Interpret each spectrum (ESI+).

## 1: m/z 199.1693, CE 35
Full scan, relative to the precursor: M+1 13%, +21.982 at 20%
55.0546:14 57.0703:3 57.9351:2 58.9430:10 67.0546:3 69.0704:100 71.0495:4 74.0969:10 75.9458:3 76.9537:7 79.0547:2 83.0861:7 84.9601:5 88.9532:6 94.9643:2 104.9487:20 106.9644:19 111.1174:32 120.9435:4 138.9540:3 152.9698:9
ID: The ion is C12H23O2+. (p = 1.00). Observed at 733 s.
Annotated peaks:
- 55.0546 C4H7+
- 69.0704 C5H9+
- 71.0495 C4H7O+
- 83.0861 C6H11+
- 111.1174 C8H15+

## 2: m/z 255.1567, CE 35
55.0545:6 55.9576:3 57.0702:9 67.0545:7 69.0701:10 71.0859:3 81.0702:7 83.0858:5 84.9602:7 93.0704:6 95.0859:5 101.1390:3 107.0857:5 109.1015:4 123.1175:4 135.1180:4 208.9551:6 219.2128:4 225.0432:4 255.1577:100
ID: The ion is C12H24NaO4+. This ion alone may not settle the call. (p = 0.96). Observed at 733 s.
Annotated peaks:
- 55.0545 C4H7+
- 57.0702 C4H9+
- 67.0545 C5H7+
- 69.0701 C5H9+
- 71.0859 C5H11+
- 81.0702 C6H9+
- 83.0858 C6H11+
- 93.0704 C7H9+
- 95.0859 C7H11+
- 107.0857 C8H11+
- 109.1015 C8H13+
- 123.1175 C9H15+
- 135.1180 C10H15+
- 255.1577 precursor

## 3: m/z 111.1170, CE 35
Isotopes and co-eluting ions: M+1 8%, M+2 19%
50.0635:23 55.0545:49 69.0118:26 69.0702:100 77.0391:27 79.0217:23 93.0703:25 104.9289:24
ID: The ion is C8H15+. (p = 0.98). Observed at 734 s.
Candidates, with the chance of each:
- 6-methylhepta-1,2-diene, C=C=CCCC(C)C as [M+H]+ 11%
- 1,3-Octadiene, C=CC=CCCCC as [M+H]+ 5%
- 1-Octen-3-ol, C=CC(O)CCCCC as [M+H-H2O]+ 4%
- none of these 80%
Annotated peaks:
- 55.0545 C4H7+
- 69.0702 C5H9+

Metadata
Source: Vibrio cholerae
Acquired on: Thermo Fusion Orbitrap
Sample metadata: strain: N16961 background; genotype: wild type; method: rp pos; material: bacterial cells; sample source: Bacterial origin
Title: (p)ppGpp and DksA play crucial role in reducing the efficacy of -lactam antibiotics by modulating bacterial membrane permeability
